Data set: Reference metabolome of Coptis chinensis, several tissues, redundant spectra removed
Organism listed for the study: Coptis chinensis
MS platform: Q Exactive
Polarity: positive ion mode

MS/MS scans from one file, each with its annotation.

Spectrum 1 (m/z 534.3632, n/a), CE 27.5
53.0395: 9 "C4H5+" | 57.0707: 10 "C4H9+" | 69.0342: 8 "C4H5O+" | 71.0864: 10 "C5H11+" | 73.0290: 9 "C3H5O2+" | 81.0342: 13 "C5H5O+" | 85.0290: 14 "C4H5O2+" | 85.1019: 3 | 95.0860: 4 "C7H11+" | 97.0288: 10 "C5H5O2+" | 99.0446: 100 "C5H7O2+" | 109.0288: 10 "C6H5O2+" | 109.1017: 4 | 127.0391: 14 "C6H7O3+" | 243.0860: 10 "C11H15O6+" | 463.3060: 4 | 481.3174: 16 "C27H45O7+ (loss of 2 H2O + NH3)" | 499.3242: 12
Best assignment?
C27H52NO9+; most likely C27H48O9 as [M+NH4]+. No structure assigned.

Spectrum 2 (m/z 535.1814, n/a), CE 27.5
81.0341: 8 "C5H5O+" | 137.0597: 28 "C8H9O2+" | 145.0284: 15 "C9H5O2+" | 175.0390: 14 "C10H7O3+" | 177.0546: 25 "C10H9O3+" | 201.0547: 100 "C12H9O3+" | 277.0867: 11 "C18H13O3+" | 290.0575: 8 | 305.0795: 16 | 307.0945: 9 | 325.1066: 8 "C19H17O5+" | 337.1093: 10 | 353.0833: 12 | 355.1202: 80 | 371.0948: 8 | 372.0993: 8 | 373.1006: 10 | 381.1065: 9
Which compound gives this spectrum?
C26H31O12+; most likely C26H30O12 as [M+H]+. No structure assigned.

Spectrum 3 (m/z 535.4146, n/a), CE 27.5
67.0551: 16 "C5H7+" | 69.0707: 9 "C5H9+" | 81.0707: 20 "C6H9+" | 95.0862: 15 "C7H11+" | 109.1018: 10 "C8H13+" | 119.0860: 8 "C9H11+" | 155.0859: 10 "C12H11+" | 157.1015: 8 "C12H13+" | 159.1169: 8 "C12H15+" | 169.1015: 10 "C13H13+" | 171.1174: 11 "C13H15+" | 183.1171: 17 "C14H15+" | 197.1326: 16 "C15H17+" | 209.1322: 11 "C16H17+" | 211.1474: 14 "C16H19+" | 223.1488: 9 "C17H19+" | 517.4035: 58 "C36H53O2+ (loss of H2O)" | 535.4153: 100 "C36H55O3+ (precursor)"
Which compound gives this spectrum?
Composition C36H55O3+; not identified further.

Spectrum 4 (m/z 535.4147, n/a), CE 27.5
67.0551: 12 "C5H7+" | 81.0707: 15 "C6H9+" | 95.0860: 14 "C7H11+" | 109.1016: 11 "C8H13+" | 155.0857: 7 "C12H11+" | 159.1169: 8 "C12H15+" | 169.1012: 11 "C13H13+" | 171.1160: 8 | 183.1168: 16 "C14H15+" | 185.1326: 7 "C14H17+" | 195.1169: 9 "C15H15+" | 197.1323: 12 "C15H17+" | 209.1324: 10 "C16H17+" | 211.1476: 10 "C16H19+" | 223.1477: 9 "C17H19+" | 225.1640: 8 "C17H21+" | 517.4043: 50 "C36H53O2+ (loss of H2O)" | 535.4144: 100 "C36H55O3+ (precursor)"
Annotation?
Composition C36H55O3+; not identified further.

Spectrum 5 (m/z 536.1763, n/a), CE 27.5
148.0757: 2 | 177.0789: 3 | 178.0863: 18 "C10H12NO2+" | 282.1125: 4 | 298.1074: 9 "C17H16NO4+" | 299.1146: 4 | 328.1178: 100 "C18H18NO5+" | 374.1234: 98 "C19H20NO7+" | 490.1707: 4 | 536.1761: 91 "C25H30NO12+ (precursor)"
Identity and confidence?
Composition C25H30NO12+; not identified further.

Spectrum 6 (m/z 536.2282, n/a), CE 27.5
104.1074: 4 "C5H14NO+" | 184.0736: 8 "C9H12O4+•" | 330.1138: 6 "C21H16NO3+" | 332.0933: 7 "C20H14NO4+" | 339.1107: 8 "C19H17NO5+•" | 348.0872: 6 "C20H14NO5+" | 358.1072: 9 "C22H16NO4+" | 359.1174: 5 | 360.1247: 5 "C22H18NO4+" | 374.1026: 7 "C22H16NO5+" | 376.0801: 10 | 389.1255: 7 | 391.1050: 77 "C22H17NO6+•" | 392.1123: 14 "C22H18NO6+" | 404.1134: 22 "C23H18NO6+" | 490.2231: 28 "C29H32NO6+ (loss of CH2O2)" | 518.2180: 66 "C30H32NO7+ (loss of H2O)" | 536.2281: 100 "C30H34NO8+ (precursor)"
What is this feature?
Tentative composition C30H34NO8+.

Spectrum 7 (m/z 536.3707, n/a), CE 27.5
60.0817: 11 "C3H10N+" | 71.0739: 2 | 86.0971: 34 "C5H12N+" | 104.1075: 77 "C5H14NO+" | 124.9999: 14 "C2H6O4P+" | 184.0734: 100 "C5H15NO4P+" | 518.3589: 4 | 536.3711: 56 "C27H55NO7P+ (precursor)"
Identity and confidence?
Lipid: LPC 19:1 (C27H54NO7P, [M+H]+).

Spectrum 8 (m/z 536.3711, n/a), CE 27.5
57.0708: 7 "C4H9+" | 60.0817: 10 "C3H10N+" | 67.0549: 7 "C5H7+" | 69.0707: 10 "C5H9+" | 71.0863: 11 "C5H11+" | 81.0706: 13 "C6H9+" | 83.0862: 9 "C6H11+" | 86.0971: 33 "C5H12N+" | 95.0858: 13 "C7H11+" | 97.1017: 9 "C7H13+" | 104.1075: 78 "C5H14NO+" | 109.1015: 8 "C8H13+" | 121.1014: 6 "C9H13+" | 125.0001: 15 "C2H6O4P+" | 184.0734: 100 "C5H15NO4P+" | 409.3299: 8 "C25H45O4+" | 501.3769: 34 | 536.3713: 54 "C27H55NO7P+ (precursor)"
What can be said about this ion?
Level 3: LPC 19:1 | C27H54NO7P | [M+H]+.

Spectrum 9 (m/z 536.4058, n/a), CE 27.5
56.0504: 5 "C3H6N+" | 67.0551: 5 "C5H7+" | 109.1017: 9 "C8H13+" | 137.0965: 4 | 154.1227: 100 "C9H16NO+" | 171.1492: 15 "C9H19N2O+" | 196.1696: 25 "C12H22NO+" | 213.1968: 5 "C12H25N2O+" | 289.2267: 8 "C18H29N2O+" | 290.2119: 5 "C18H28NO2+" | 307.2379: 33 "C18H31N2O2+" | 320.0915: 6 | 321.0981: 5 | 331.2746: 6 "C21H35N2O+" | 336.1226: 18 | 349.2845: 23 "C21H37N2O2+" | 518.3937: 5 "C30H52N3O4+ (loss of H2O)" | 536.4067: 31 "C30H54N3O5+ (precursor)"
Best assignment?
C30H54N3O5+; most likely C30H53N3O5 as [M+H]+. No structure assigned.

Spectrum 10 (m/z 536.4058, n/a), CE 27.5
56.0504: 5 "C3H6N+" | 67.0551: 5 "C5H7+" | 109.1017: 9 "C8H13+" | 137.0965: 4 | 154.1227: 100 "C9H16NO+" | 171.1492: 15 "C9H19N2O+" | 196.1696: 25 "C12H22NO+" | 213.1968: 5 "C12H25N2O+" | 289.2267: 8 "C18H29N2O+" | 290.2119: 5 "C18H28NO2+" | 307.2379: 33 "C18H31N2O2+" | 320.0915: 6 | 321.0981: 5 | 331.2746: 6 "C21H35N2O+" | 336.1226: 18 | 349.2845: 23 "C21H37N2O2+" | 518.3937: 5 "C30H52N3O4+ (loss of H2O)" | 536.4067: 31 "C30H54N3O5+ (precursor)"
Best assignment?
C30H54N3O5+; most likely C30H53N3O5 as [M+H]+. No structure assigned.

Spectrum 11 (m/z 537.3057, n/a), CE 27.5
67.0551: 14 "C5H7+" | 79.0551: 15 "C6H7+" | 81.0344: 21 "C5H5O+" | 81.0705: 16 "C6H9+" | 85.0291: 22 "C4H5O2+" | 93.0704: 16 "C7H9+" | 99.0445: 100 "C5H7O2+" | 105.0703: 19 "C8H9+" | 119.0857: 15 "C9H11+" | 131.0856: 17 "C10H11+" | 133.1014: 18 "C10H13+" | 145.1014: 18 "C11H13+" | 147.1167: 15 "C11H15+" | 367.2261: 14 | 465.2642: 19 "C29H37O5+ (loss of H8O4)" | 483.2735: 38 "C29H39O6+ (loss of 3 H2O)" | 501.2838: 31 "C29H41O7+ (loss of 2 H2O)" | 519.2943: 16 "C29H43O8+ (loss of H2O)"
What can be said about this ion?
Composition C29H45O9+; not identified further.

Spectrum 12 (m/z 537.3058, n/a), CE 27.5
57.0343: 49 "C3H5O+" | 67.0550: 49 "C5H7+" | 79.0550: 45 "C6H7+" | 81.0705: 65 "C6H9+" | 91.0549: 77 "C7H7+" | 93.0702: 48 "C7H9+" | 105.0704: 55 "C8H9+" | 109.0651: 44 "C7H9O+" | 117.0705: 60 "C9H9+" | 119.0859: 76 "C9H11+" | 131.0855: 69 "C10H11+" | 143.0862: 45 "C11H11+" | 145.1012: 54 "C11H13+" | 147.0805: 60 "C10H11O+" | 273.1853: 100 "C18H25O2+" | 336.1218: 74 "C17H20O7+•" | 417.2270: 55 "C24H33O6+" | 435.2366: 90 "C24H35O7+"
Identity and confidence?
Composition C29H45O9+; not identified further.

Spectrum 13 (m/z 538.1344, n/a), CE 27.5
190.0499: 15 "C10H8NO3+" | 292.0606: 5 "C17H10NO4+" | 293.0680: 4 | 303.0518: 4 | 318.0762: 7 "C19H12NO4+" | 320.0555: 9 "C18H10NO5+" | 320.0923: 4 "C19H14NO4+" | 321.0623: 3 | 321.0987: 4 | 331.0474: 4 | 336.1229: 12 "C20H18NO4+" | 346.0700: 6 "C20H12NO5+" | 348.0515: 5 "C19H10NO6+" | 349.0578: 10 "C19H11NO6+•" | 350.0664: 3 | 364.0814: 100 "C20H14NO6+" | 520.1233: 12 "C27H22NO10+ (loss of H2O)" | 538.1324: 23 "C27H24NO11+ (precursor)"
What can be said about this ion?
Tentative composition C27H24NO11+.

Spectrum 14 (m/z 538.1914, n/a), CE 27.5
58.0660: 8 "C3H8N+" | 81.0342: 3 | 92.0502: 2 | 96.0814: 7 "C6H10N+" | 106.0656: 30 "C7H8N+" | 108.0811: 8 "C7H10N+" | 119.0495: 8 "C8H7O+" | 123.0683: 3 | 124.0758: 24 "C7H10NO+" | 134.0602: 20 "C8H8NO+" | 147.0441: 13 "C9H7O2+" | 152.0707: 75 "C8H10NO2+" | 170.0812: 28 "C8H12NO3+" | 175.0388: 56 "C10H7O3+" | 207.0652: 63 "C11H11O4+" | 412.6569: 2 | 520.1803: 9 "C25H30NO11+ (loss of H2O)" | 538.1914: 100 "C25H32NO12+ (precursor)"
Which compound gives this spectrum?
Composition C25H32NO12+; not identified further.

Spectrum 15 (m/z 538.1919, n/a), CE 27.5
81.0341: 2 | 96.0816: 2 | 106.0656: 29 "C7H8N+" | 108.0813: 7 "C7H10N+" | 119.0496: 7 "C8H7O+" | 123.0682: 4 | 124.0759: 21 "C7H10NO+" | 134.0603: 21 "C8H8NO+" | 136.0760: 3 "C8H10NO+" | 147.0443: 14 "C9H7O2+" | 152.0707: 70 "C8H10NO2+" | 170.0810: 27 "C8H12NO3+" | 175.0392: 61 "C10H7O3+" | 186.0548: 2 | 207.0654: 67 "C11H11O4+" | 332.1332: 3 "C14H22NO8+" | 520.1806: 10 "C25H30NO11+ (loss of H2O)" | 538.1926: 100 "C25H32NO12+ (precursor)"
Identity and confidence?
Composition C25H32NO12+; not identified further.

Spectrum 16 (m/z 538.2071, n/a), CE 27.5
320.0907: 10 "C19H14NO4+" | 321.0984: 13 "C16H17O7+" | 334.1065: 5 "C20H16NO4+" | 336.1231: 40 "C20H18NO4+" | 338.1382: 12 "C20H20NO4+" | 362.1021: 11 "C21H16NO5+" | 363.1099: 10 "C21H17NO5+•" | 376.1171: 24 "C22H18NO5+" | 377.1258: 7 | 418.1996: 5 | 428.1867: 16 "C27H26NO4+" | 430.2025: 21 "C27H28NO4+" | 431.1736: 9 | 446.1965: 35 "C27H28NO5+ (loss of C2H4O4)" | 456.1812: 13 "C28H26NO5+ (loss of CH6O4)" | 474.1916: 58 "C28H28NO6+ (loss of CH2O2 + H2O)" | 492.2017: 100 "C28H30NO7+ (loss of CH2O2)" | 520.1965: 43 "C29H30NO8+ (loss of H2O)"
Identity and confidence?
Tentative composition C29H32NO9+.

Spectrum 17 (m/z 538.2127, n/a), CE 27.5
69.0342: 5 "C4H5O+" | 85.0290: 20 "C4H5O2+" | 97.0290: 8 "C5H5O2+" | 109.0290: 4 | 127.0391: 8 "C6H7O3+" | 137.0598: 100 "C8H9O2+" | 151.0753: 16 "C9H11O2+" | 167.0705: 5 "C9H11O3+" | 175.0752: 4 "C11H11O2+" | 179.0702: 79 "C10H11O3+" | 203.0698: 3 | 209.0812: 3 | 278.1019: 5 "C14H16NO5+" | 305.1021: 5 | 323.1139: 36 | 341.1286: 11 | 358.1289: 6 "C19H20NO6+" | 520.1787: 4
What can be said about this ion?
C22H36NO14+; most likely C22H32O14 as [M+NH4]+. No structure assigned.

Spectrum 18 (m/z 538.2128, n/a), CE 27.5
69.0343: 7 "C4H5O+" | 85.0291: 27 "C4H5O2+" | 97.0289: 5 "C5H5O2+" | 109.0289: 5 "C6H5O2+" | 127.0390: 9 "C6H7O3+" | 137.0598: 100 "C8H9O2+" | 151.0755: 16 "C9H11O2+" | 167.0705: 8 "C9H11O3+" | 175.0757: 6 "C11H11O2+" | 179.0703: 82 "C10H11O3+" | 235.0750: 7 "C16H11O2+" | 263.0690: 11 | 281.0816: 7 "C17H13O4+" | 308.0677: 7 | 323.1178: 28 | 341.0995: 8 | 341.1244: 10 "C16H21O8+" | 358.1290: 19 "C19H20NO6+"
Best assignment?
C22H36NO14+; most likely C22H32O14 as [M+NH4]+. No structure assigned.

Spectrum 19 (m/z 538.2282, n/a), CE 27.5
85.0290: 3 | 129.0699: 5 "C10H9+" | 131.0862: 3 "C10H11+" | 137.0597: 3 | 157.0651: 11 "C11H9O+" | 159.0803: 5 "C11H11O+" | 169.0650: 4 | 187.0754: 27 "C12H11O2+" | 189.0914: 4 "C12H13O2+" | 199.0751: 9 "C13H11O2+" | 217.0860: 100 "C13H13O3+" | 336.1240: 3
Annotation?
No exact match. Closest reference: Isolariciresinol 9'-O-glucoside, COc1cc(C2c3cc(O)c(OC)cc3CC(CO)C2COC2OC(CO)C(O)C(O)C2O)ccc1O ([M+NH4]+ 540.2439), shifted by -2.0157 (-H2). So [M+NH4]+ of C26H32O11. The link is tentative.

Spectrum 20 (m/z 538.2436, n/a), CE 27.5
131.0493: 2 | 149.0597: 10 "C9H9O2+" | 161.0603: 4 "C10H9O2+" | 176.0706: 91 "C10H10NO2+" | 178.0864: 9 "C10H12NO2+" | 247.0969: 4 | 281.1550: 2 | 292.0967: 4 "C18H14NO3+" | 296.1411: 5 | 320.0907: 7 "C19H14NO4+" | 321.0992: 24 "C19H15NO4+•" | 327.1599: 2 | 336.1230: 84 "C20H18NO4+" | 337.1326: 5 | 341.2664: 2 | 520.2321: 6 "C30H34NO7+ (loss of H2O)" | 538.2433: 100 "C30H36NO8+ (precursor)"
Best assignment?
Tentative composition C30H36NO8+.

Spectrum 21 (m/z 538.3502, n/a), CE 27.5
60.0818: 10 "C3H10N+" | 86.0971: 33 "C5H12N+" | 104.1075: 81 "C5H14NO+" | 124.9997: 13 "C2H6O4P+" | 184.0733: 100 "C5H15NO4P+" | 320.0903: 2 | 502.3310: 3 | 520.3401: 49 "C26H51NO7P+ (loss of H2O)" | 538.3443: 17 "C26H53NO8P+ (precursor)"
Best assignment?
Lipid LPC 18:1;O (C26H52NO8P, [M+H]+); chains and positions are not fixed.

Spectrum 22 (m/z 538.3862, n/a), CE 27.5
60.0817: 5 "C3H10N+" | 86.0971: 24 "C5H12N+" | 104.1075: 7 "C5H14NO+" | 125.0000: 13 "C2H6O4P+" | 184.0734: 100 "C5H15NO4P+" | 520.3753: 2 | 538.3860: 20 "C27H57NO7P+ (precursor)"
Best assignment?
[M+H]+ of LPC 19:0, C27H56NO7P (rule-based lipid annotation).

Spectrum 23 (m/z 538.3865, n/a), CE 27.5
60.0818: 13 "C3H10N+" | 71.0738: 2 | 71.0862: 2 | 86.0971: 36 "C5H12N+" | 95.0860: 2 | 104.1074: 74 "C5H14NO+" | 125.0002: 15 "C2H6O4P+" | 184.0733: 100 "C5H15NO4P+" | 520.3781: 4 | 538.3867: 58 "C27H57NO7P+ (precursor)"
Best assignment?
Lipid: LPC 19:0 (C27H56NO7P, [M+H]+).

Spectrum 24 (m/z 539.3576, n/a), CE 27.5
55.0551: 26 "C4H7+" | 67.0550: 44 "C5H7+" | 69.0709: 30 "C5H9+" | 79.0551: 27 "C6H7+" | 81.0341: 29 "C5H5O+" | 81.0706: 44 "C6H9+" | 93.0704: 41 "C7H9+" | 95.0860: 25 "C7H11+" | 97.1017: 51 "C7H13+" | 107.0860: 35 "C8H11+" | 121.1014: 28 "C9H13+" | 125.0963: 47 "C8H13O+" | 151.1117: 25 "C10H15O+" | 227.1284: 36 "C12H19O4+" | 245.1380: 45 "C12H21O5+" | 277.2165: 61 "C18H29O2+" | 351.2527: 23 "C21H35O4+" | 521.3481: 100 "C30H49O7+ (loss of H2O)"
Best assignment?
Composition C30H51O8+; not identified further.

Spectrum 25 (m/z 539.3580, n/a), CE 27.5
55.0552: 19 "C4H7+" | 67.0552: 24 "C5H7+" | 71.0864: 33 "C5H11+" | 79.0550: 23 "C6H7+" | 81.0707: 25 "C6H9+" | 83.0862: 27 "C6H11+" | 93.0705: 31 "C7H9+" | 95.0860: 20 "C7H11+" | 97.1017: 48 "C7H13+" | 107.0859: 35 "C8H11+" | 125.0963: 52 "C8H13O+" | 179.1432: 35 "C12H19O+" | 189.1124: 25 "C9H17O4+" | 227.1278: 23 "C12H19O4+" | 245.1384: 48 "C12H21O5+" | 277.2164: 27 "C18H29O2+" | 351.2533: 27 "C21H35O4+" | 521.3474: 100 "C30H49O7+ (loss of H2O)"
Identity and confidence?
Tentative composition C30H51O8+.

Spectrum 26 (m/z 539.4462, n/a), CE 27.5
55.0551: 11 "C4H7+" | 67.0551: 23 "C5H7+" | 81.0706: 18 "C6H9+" | 95.0861: 20 "C7H11+" | 109.1014: 13 "C8H13+" | 131.0857: 17 "C10H11+" | 143.0856: 14 "C11H11+" | 145.1013: 35 "C11H13+" | 157.1013: 16 "C12H13+" | 159.1170: 12 "C12H15+" | 171.1168: 12 "C13H15+" | 173.1323: 12 "C13H17+" | 185.1321: 12 "C14H17+" | 187.1480: 18 "C14H19+" | 201.1633: 18 "C15H21+" | 213.1633: 11 "C16H21+" | 521.4355: 100 "C36H57O2+ (loss of H2O)" | 539.4462: 71 "C36H59O3+ (precursor)"
Best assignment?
Tentative composition C36H59O3+.

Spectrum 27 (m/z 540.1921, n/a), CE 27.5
61.0293: 8 "C2H5O2+" | 69.0343: 13 "C4H5O+" | 81.0343: 5 "C5H5O+" | 85.0291: 93 "C4H5O2+" | 97.0290: 22 "C5H5O2+" | 99.0444: 6 "C5H7O2+" | 127.0392: 19 "C6H7O3+" | 135.0442: 24 "C8H7O2+" | 139.0390: 19 "C7H7O3+" | 145.0497: 28 "C6H9O4+" | 153.0547: 100 "C8H9O3+" | 163.0391: 6 "C9H7O3+" | 163.0599: 12 "C6H11O5+" | 181.0497: 24 "C9H9O4+" | 199.0601: 39 "C9H11O5+" | 325.1167: 10 "C15H19NO7+•" | 361.1121: 10 "C15H21O10+" | 540.1937: 6 "C21H34NO15+ (precursor)"
Annotation?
Composition C21H34NO15+; not identified further.

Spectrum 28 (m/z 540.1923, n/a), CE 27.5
61.0293: 7 "C2H5O2+" | 69.0343: 7 "C4H5O+" | 81.0342: 5 "C5H5O+" | 85.0291: 71 "C4H5O2+" | 97.0290: 22 "C5H5O2+" | 109.0287: 6 "C6H5O2+" | 127.0394: 20 "C6H7O3+" | 135.0442: 18 "C8H7O2+" | 139.0390: 16 "C7H7O3+" | 145.0498: 22 "C6H9O4+" | 153.0547: 100 "C8H9O3+" | 163.0387: 5 "C9H7O3+" | 163.0601: 11 "C6H11O5+" | 181.0497: 23 "C9H9O4+" | 199.0602: 55 "C9H11O5+" | 265.0707: 5 "C13H13O6+" | 325.1145: 5 "C12H21O10+" | 361.1138: 13 "C15H21O10+"
Best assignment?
Composition C21H34NO15+; not identified further.

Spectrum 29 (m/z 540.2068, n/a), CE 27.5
55.0188: 11 "C3H3O+" | 85.0292: 7 "C4H5O2+" | 86.0609: 9 "C4H8NO+" | 87.0447: 11 "C4H7O2+" | 98.0605: 15 "C5H8NO+" | 99.0447: 18 "C5H7O2+" | 116.0711: 7 "C5H10NO2+" | 134.0603: 12 "C8H8NO+" | 145.0282: 17 "C9H5O2+" | 148.0761: 10 "C9H10NO+" | 176.0706: 56 "C10H10NO2+" | 177.0547: 82 "C10H9O3+" | 194.0813: 51 "C10H12NO3+" | 203.0707: 19 "C12H11O3+" | 212.0925: 9 "C10H14NO4+" | 504.1878: 15 "C25H30NO10+ (loss of 2 H2O)" | 522.1964: 67 "C25H32NO11+ (loss of H2O)" | 540.2080: 100 "C25H34NO12+ (precursor)"
What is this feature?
Composition C25H34NO12+; not identified further.
